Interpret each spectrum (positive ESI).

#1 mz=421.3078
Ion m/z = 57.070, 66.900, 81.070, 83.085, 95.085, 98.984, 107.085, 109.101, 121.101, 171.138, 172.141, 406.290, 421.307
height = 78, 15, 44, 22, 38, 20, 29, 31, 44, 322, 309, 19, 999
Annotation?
The ion is C27H42NaO2+. This ion alone may not settle the call. tR 8.0 min.
Peak assignments: 57.070 C4H9+ | 81.070 C6H9+ | 83.085 C6H11+ | 95.085 C7H11+ | 107.085 C8H11+ | 109.101 C8H13+ | 171.138 C10H19O2+ | 421.307 precursor

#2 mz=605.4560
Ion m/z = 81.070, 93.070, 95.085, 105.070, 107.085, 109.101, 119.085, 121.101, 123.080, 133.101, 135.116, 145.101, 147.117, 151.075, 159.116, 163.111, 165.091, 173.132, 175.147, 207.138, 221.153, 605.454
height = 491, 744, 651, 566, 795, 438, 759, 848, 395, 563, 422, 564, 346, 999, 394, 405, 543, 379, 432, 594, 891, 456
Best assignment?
Best ion formula, uncertain: C40H61O4+. Likely class: Prenol lipids. tR 8.9 min.
Peak assignments: 81.070 C6H9+ | 93.070 C7H9+ | 95.085 C7H11+ | 105.070 C8H9+ | 107.085 C8H11+ | 109.101 C8H13+ | 119.085 C9H11+ | 123.080 C8H11O+ | 133.101 C10H13+ | 135.116 C10H15+ | 145.101 C11H13+ | 147.117 C11H15+ | 151.075 C9H11O2+ | 159.116 C12H15+ | 163.111 C11H15O+ | 165.091 C10H13O2+ | 173.132 C13H17+ | 175.147 C13H19+ | 207.138 C13H19O2+ | 221.153 C14H21O2+ | 605.454 precursor

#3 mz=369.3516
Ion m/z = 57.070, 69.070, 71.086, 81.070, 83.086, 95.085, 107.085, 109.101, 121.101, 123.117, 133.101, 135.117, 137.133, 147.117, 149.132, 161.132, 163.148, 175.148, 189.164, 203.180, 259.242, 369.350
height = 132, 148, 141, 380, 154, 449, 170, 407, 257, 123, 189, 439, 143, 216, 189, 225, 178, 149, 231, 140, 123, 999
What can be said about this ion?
Precursor ion composition C27H45+; no structure assigned. tR 8.2 min.
Peak assignments: 57.070 C4H9+ | 69.070 C5H9+ | 71.086 C5H11+ | 81.070 C6H9+ | 83.086 C6H11+ | 95.085 C7H11+ | 107.085 C8H11+ | 109.101 C8H13+ | 123.117 C9H15+ | 133.101 C10H13+ | 135.117 C10H15+ | 137.133 C10H17+ | 147.117 C11H15+ | 149.132 C11H17+ | 161.132 C12H17+ | 163.148 C12H19+ | 175.148 C13H19+ | 189.164 C14H21+ | 203.180 C15H23+ | 259.242 C19H31+ | 369.350 precursor

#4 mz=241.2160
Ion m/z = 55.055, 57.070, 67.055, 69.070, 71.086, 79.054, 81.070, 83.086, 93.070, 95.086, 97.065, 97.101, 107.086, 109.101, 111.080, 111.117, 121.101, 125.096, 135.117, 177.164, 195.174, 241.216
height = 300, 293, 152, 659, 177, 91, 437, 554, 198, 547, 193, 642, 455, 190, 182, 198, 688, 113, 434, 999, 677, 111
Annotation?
The ion is C15H29O2+. Likely class: Fatty Acyls. tR 8.3 min.
Peak assignments: 55.055 C4H7+ | 57.070 C4H9+ | 67.055 C5H7+ | 69.070 C5H9+ | 71.086 C5H11+ | 79.054 C6H7+ | 81.070 C6H9+ | 83.086 C6H11+ | 93.070 C7H9+ | 95.086 C7H11+ | 97.065 C6H9O+ | 97.101 C7H13+ | 107.086 C8H11+ | 109.101 C8H13+ | 111.080 C7H11O+ | 111.117 C8H15+ | 125.096 C8H13O+ | 177.164 C13H21+ | 195.174 C13H23O+ | 241.216 precursor

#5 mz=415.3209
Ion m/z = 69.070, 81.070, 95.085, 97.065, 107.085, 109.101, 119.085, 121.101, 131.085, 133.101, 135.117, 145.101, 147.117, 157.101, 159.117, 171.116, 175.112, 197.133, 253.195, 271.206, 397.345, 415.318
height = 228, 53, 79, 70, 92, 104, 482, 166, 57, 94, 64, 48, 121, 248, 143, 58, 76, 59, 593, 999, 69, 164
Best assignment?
Formula C27H42O3, ion [M+H]+. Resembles diosgenin (CC1CCC2(OC1)OC1CC3C4CC=C5CC(O)CCC5(C)C4CCC3(C)C1C2C) but not peak for peak; possibly an isomer. Compound class: Lipids and lipid-like molecules / Prenol lipids. tR 8.4 min.
Peak assignments: 69.070 C5H9+ | 97.065 C6H9O+ | 107.085 C8H11+ | 109.101 C8H13+ | 119.085 C9H11+ | 131.085 C10H11+ | 133.101 C10H13+ | 135.117 C10H15+ | 145.101 C11H13+ | 147.117 C11H15+ | 157.101 C12H13+ | 159.117 C12H15+ | 171.116 C13H15+ | 175.112 C12H15O+ | 197.133 C15H17+ | 253.195 C19H25+ | 271.206 C19H27O+ | 415.318 precursor

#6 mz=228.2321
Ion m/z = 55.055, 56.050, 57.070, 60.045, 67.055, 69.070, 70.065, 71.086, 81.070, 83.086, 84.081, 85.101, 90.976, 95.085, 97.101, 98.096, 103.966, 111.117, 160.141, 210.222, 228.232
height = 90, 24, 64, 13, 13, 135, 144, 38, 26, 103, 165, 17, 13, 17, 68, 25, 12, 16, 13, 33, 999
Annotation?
C14H30NO+; most likely C14H29NO as [M+H]+. No structure assigned. tR 8.0 min.
Peak assignments: 55.055 C4H7+ | 56.050 C3H6N+ | 57.070 C4H9+ | 60.045 C2H6NO+ | 67.055 C5H7+ | 69.070 C5H9+ | 70.065 C4H8N+ | 71.086 C5H11+ | 81.070 C6H9+ | 83.086 C6H11+ | 84.081 C5H10N+ | 85.101 C6H13+ | 95.085 C7H11+ | 97.101 C7H13+ | 98.096 C6H12N+ | 111.117 C8H15+ | 210.222 C14H28N+ | 228.232 precursor

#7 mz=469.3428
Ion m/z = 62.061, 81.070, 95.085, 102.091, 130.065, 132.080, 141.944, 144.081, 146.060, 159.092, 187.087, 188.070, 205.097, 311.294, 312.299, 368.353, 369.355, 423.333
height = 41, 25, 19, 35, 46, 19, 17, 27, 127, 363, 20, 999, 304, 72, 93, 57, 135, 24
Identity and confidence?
C29H45N2O3+; most likely C29H44N2O3 as [M+H]+. No structure assigned. Likely class: Carboxylic acids and derivatives. tR 8.1 min.
Peak assignments: 62.061 C2H8NO+ | 130.065 C9H8N+ | 146.060 C9H8NO+ | 159.092 C10H11N2+ | 188.070 C11H10NO2+ | 205.097 C11H13N2O2+ | 311.294 C20H39O2+

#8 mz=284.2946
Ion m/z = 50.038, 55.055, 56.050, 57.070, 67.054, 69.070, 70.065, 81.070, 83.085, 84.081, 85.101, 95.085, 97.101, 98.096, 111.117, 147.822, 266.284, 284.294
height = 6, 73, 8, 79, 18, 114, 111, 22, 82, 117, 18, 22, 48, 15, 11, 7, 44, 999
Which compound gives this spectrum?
C18H38NO+; most likely C18H37NO as [M+H]+. No structure assigned. tR 9.1 min.
Ranked candidates for C18H37NO [M+H]+: N-octadecylidenehydroxylamine, CCCCCCCCCCCCCCCCCC=NO 0.18 | not listed 0.82
Peak assignments: 55.055 C4H7+ | 56.050 C3H6N+ | 57.070 C4H9+ | 67.054 C5H7+ | 69.070 C5H9+ | 70.065 C4H8N+ | 81.070 C6H9+ | 83.085 C6H11+ | 84.081 C5H10N+ | 85.101 C6H13+ | 95.085 C7H11+ | 97.101 C7H13+ | 98.096 C6H12N+ | 111.117 C8H15+ | 266.284 C18H36N+ | 284.294 precursor

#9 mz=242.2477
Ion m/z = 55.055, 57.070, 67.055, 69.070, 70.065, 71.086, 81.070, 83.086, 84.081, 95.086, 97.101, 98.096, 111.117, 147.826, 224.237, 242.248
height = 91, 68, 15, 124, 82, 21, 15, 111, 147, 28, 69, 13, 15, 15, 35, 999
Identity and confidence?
C15H32NO+; most likely C15H31NO as [M+H]+. No structure assigned. tR 8.2 min.
Peak assignments: 55.055 C4H7+ | 57.070 C4H9+ | 67.055 C5H7+ | 69.070 C5H9+ | 70.065 C4H8N+ | 71.086 C5H11+ | 81.070 C6H9+ | 83.086 C6H11+ | 84.081 C5H10N+ | 95.086 C7H11+ | 97.101 C7H13+ | 98.096 C6H12N+ | 111.117 C8H15+ | 224.237 C15H30N+ | 242.248 precursor

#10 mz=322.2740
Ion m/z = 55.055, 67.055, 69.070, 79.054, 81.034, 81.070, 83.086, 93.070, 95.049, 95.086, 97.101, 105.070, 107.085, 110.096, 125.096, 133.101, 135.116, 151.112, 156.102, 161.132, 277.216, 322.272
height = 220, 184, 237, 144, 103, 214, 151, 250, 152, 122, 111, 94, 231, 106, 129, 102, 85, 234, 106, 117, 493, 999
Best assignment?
The ion is C20H36NO2+. tR 7.9 min.
Peak assignments: 55.055 C4H7+ | 67.055 C5H7+ | 69.070 C5H9+ | 79.054 C6H7+ | 81.034 C5H5O+ | 81.070 C6H9+ | 83.086 C6H11+ | 93.070 C7H9+ | 95.049 C6H7O+ | 95.086 C7H11+ | 97.101 C7H13+ | 105.070 C8H9+ | 107.085 C8H11+ | 110.096 C7H12N+ | 125.096 C8H13O+ | 133.101 C10H13+ | 135.116 C10H15+ | 151.112 C10H15O+ | 156.102 C8H14NO2+ | 161.132 C12H17+ | 277.216 C18H29O2+ | 322.272 precursor

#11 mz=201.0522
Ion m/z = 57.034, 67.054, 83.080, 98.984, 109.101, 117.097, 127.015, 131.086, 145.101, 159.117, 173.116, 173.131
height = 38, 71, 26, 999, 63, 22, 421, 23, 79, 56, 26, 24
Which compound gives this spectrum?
C5H14O6P+; most likely C5H13O6P as [M+H]+. No structure assigned. tR 8.1 min.
Ranked candidates for C5H13O6P [M+H]+: 2,3-dihydroxypropyl ethyl hydrogen phosphate, CCOP(=O)(O)OCC(O)CO 0.39 | 1,3-dihydroxypropan-2-yl ethyl hydrogen phosphate, CCOP(=O)(O)OC(CO)CO 0.19 | not listed 0.42
Peak assignments: 67.054 C5H7+ | 98.984 H4O4P+ | 127.015 C2H8O4P+

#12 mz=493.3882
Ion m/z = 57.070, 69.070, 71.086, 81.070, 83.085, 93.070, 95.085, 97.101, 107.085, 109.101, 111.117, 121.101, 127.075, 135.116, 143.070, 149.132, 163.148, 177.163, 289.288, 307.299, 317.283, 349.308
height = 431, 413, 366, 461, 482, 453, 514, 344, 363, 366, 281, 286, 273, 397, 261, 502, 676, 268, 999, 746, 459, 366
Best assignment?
Best ion formula, uncertain: C30H53O5+. tR 8.8 min.
Peak assignments: 57.070 C4H9+ | 69.070 C5H9+ | 71.086 C5H11+ | 81.070 C6H9+ | 83.085 C6H11+ | 93.070 C7H9+ | 95.085 C7H11+ | 97.101 C7H13+ | 107.085 C8H11+ | 109.101 C8H13+ | 111.117 C8H15+ | 127.075 C7H11O2+ | 135.116 C10H15+ | 143.070 C7H11O3+ | 149.132 C11H17+ | 163.148 C12H19+ | 177.163 C13H21+ | 289.288 C21H37+ | 307.299 C21H39O+ | 317.283 C22H37O+

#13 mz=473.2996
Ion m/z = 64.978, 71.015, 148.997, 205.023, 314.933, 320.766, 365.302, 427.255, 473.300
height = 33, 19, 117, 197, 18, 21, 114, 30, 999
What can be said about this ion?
C23H47NaO6P+; most likely C23H47O6P as [M+Na]+. No structure assigned. tR 8.8 min.
Peak assignments: 148.997 C2H7NaO4P+ | 205.023 C5H11NaO5P+ | 365.302 C21H42NaO3+ | 473.300 precursor

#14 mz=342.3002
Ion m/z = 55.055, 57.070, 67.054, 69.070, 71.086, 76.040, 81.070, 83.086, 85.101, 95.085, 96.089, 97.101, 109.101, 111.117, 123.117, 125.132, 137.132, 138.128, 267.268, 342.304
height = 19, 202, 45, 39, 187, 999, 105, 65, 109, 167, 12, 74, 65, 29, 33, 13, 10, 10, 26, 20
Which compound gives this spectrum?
Neutral formula C20H39NO3 ([M+H]+); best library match N-Stearoylglycine, SMILES CCCCCCCCCCCCCCCCCC(=O)NCC(=O)O. Chain, branch and double-bond positions are not determined. Compound class: Organic acids and derivatives / Carboxylic acids and derivatives. tR 8.0 min.
Peak assignments: 55.055 C4H7+ | 57.070 C4H9+ | 67.054 C5H7+ | 69.070 C5H9+ | 71.086 C5H11+ | 76.040 C2H6NO2+ | 81.070 C6H9+ | 83.086 C6H11+ | 85.101 C6H13+ | 95.085 C7H11+ | 97.101 C7H13+ | 109.101 C8H13+ | 111.117 C8H15+ | 123.117 C9H15+ | 125.132 C9H17+ | 137.132 C10H17+ | 267.268 C18H35O+ | 342.304 precursor

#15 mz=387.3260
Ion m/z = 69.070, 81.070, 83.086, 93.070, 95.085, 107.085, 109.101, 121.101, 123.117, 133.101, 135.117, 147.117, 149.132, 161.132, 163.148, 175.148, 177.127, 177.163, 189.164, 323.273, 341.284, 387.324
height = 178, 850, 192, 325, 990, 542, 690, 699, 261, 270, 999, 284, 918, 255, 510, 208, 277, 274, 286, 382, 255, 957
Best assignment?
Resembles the [M+H-H2O]+ spectrum of Lithocholic acid (CC(CCC(=O)O)C1CCC2C3CCC4CC(O)CCC4(C)C3CCC12C, m/z 359.2945); the precursor differs by +C2H4. That gives C26H43O2+. tR 8.3 min.
Peak assignments: 69.070 C5H9+ | 81.070 C6H9+ | 83.086 C6H11+ | 93.070 C7H9+ | 95.085 C7H11+ | 107.085 C8H11+ | 109.101 C8H13+ | 123.117 C9H15+ | 133.101 C10H13+ | 135.117 C10H15+ | 147.117 C11H15+ | 149.132 C11H17+ | 161.132 C12H17+ | 163.148 C12H19+ | 175.148 C13H19+ | 177.127 C12H17O+ | 177.163 C13H21+ | 189.164 C14H21+ | 323.273 C24H35+ | 387.324 precursor

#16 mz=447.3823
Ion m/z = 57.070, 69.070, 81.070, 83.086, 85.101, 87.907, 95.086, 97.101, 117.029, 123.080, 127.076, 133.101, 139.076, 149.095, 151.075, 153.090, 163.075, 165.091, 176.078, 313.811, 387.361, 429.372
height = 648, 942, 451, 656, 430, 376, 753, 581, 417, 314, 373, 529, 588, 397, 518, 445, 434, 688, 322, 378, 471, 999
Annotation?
The ion is C29H51O3+. Likely class: Prenol lipids. tR 8.7 min.
Peak assignments: 57.070 C4H9+ | 69.070 C5H9+ | 81.070 C6H9+ | 83.086 C6H11+ | 85.101 C6H13+ | 95.086 C7H11+ | 97.101 C7H13+ | 123.080 C8H11O+ | 127.076 C7H11O2+ | 133.101 C10H13+ | 139.076 C8H11O2+ | 149.095 C10H13O+ | 151.075 C9H11O2+ | 153.090 C9H13O2+ | 163.075 C10H11O2+ | 165.091 C10H13O2+ | 387.361 C27H47O+ | 429.372 C29H49O2+

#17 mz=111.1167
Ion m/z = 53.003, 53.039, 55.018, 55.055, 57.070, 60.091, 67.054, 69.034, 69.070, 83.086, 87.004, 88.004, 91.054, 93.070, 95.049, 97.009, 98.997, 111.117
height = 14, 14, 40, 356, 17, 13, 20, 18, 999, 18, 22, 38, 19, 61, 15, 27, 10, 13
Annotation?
The ion is C8H15+. tR 8.5 min.
Peak assignments: 55.055 C4H7+ | 69.070 C5H9+ | 111.117 precursor

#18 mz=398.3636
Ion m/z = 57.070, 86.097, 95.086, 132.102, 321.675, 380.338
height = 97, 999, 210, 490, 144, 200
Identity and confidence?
The ion is C24H48NO3+. Likely class: Carboxylic acids and derivatives. tR 8.8 min.
Ranked candidates for C24H47NO3 [M+H]+: 4-methyl-2-(octadecanoylamino)pentanoic acid, CCCCCCCCCCCCCCCCCC(=O)NC(CC(C)C)C(=O)O 0.06 | 3-methyl-2-(octadecanoylamino)pentanoic acid, CCCCCCCCCCCCCCCCCC(=O)NC(C(=O)O)C(C)CC 0.04 | 2-(octadecanoylamino)hexanoic acid, CCCCCCCCCCCCCCCCCC(=O)NC(CCCC)C(=O)O 0.04 | not listed 0.86
Peak assignments: 57.070 C4H9+ | 86.097 C5H12N+ | 95.086 C7H11+ | 132.102 C6H14NO2+

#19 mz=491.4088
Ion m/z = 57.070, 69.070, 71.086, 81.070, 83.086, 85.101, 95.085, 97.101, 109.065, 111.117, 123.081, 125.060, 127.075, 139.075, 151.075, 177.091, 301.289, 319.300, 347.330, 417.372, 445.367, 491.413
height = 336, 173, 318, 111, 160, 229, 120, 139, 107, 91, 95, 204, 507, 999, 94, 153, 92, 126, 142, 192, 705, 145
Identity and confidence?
The ion is C31H55O4+. tR 9.2 min.
Peak assignments: 57.070 C4H9+ | 69.070 C5H9+ | 71.086 C5H11+ | 81.070 C6H9+ | 83.086 C6H11+ | 85.101 C6H13+ | 95.085 C7H11+ | 97.101 C7H13+ | 109.065 C7H9O+ | 111.117 C8H15+ | 123.081 C8H11O+ | 125.060 C7H9O2+ | 127.075 C7H11O2+ | 139.075 C8H11O2+ | 151.075 C9H11O2+ | 177.091 C11H13O2+ | 301.289 C22H37+ | 319.300 C22H39O+ | 347.330 C24H43O+ | 417.372 C28H49O2+ | 445.367 C29H49O3+ | 491.413 precursor

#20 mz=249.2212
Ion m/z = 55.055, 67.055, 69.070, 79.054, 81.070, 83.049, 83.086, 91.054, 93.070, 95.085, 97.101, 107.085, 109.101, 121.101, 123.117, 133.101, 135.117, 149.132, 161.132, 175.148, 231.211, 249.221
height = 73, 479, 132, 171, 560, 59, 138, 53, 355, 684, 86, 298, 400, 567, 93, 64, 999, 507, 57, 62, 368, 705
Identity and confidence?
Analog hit: FA 16:1 | [M+H-H2O]+ | delta +12.0000 | +C. Ion formula C17H29O+. tR 8.3 min.
Peak assignments: 55.055 C4H7+ | 67.055 C5H7+ | 69.070 C5H9+ | 79.054 C6H7+ | 81.070 C6H9+ | 83.049 C5H7O+ | 83.086 C6H11+ | 91.054 C7H7+ | 93.070 C7H9+ | 95.085 C7H11+ | 97.101 C7H13+ | 107.085 C8H11+ | 109.101 C8H13+ | 123.117 C9H15+ | 133.101 C10H13+ | 135.117 C10H15+ | 149.132 C11H17+ | 161.132 C12H17+ | 175.148 C13H19+ | 231.211 C17H27+ | 249.221 precursor

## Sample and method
Source given for the study: environmental samples
Mass spectrometer: Q Exactive
Method: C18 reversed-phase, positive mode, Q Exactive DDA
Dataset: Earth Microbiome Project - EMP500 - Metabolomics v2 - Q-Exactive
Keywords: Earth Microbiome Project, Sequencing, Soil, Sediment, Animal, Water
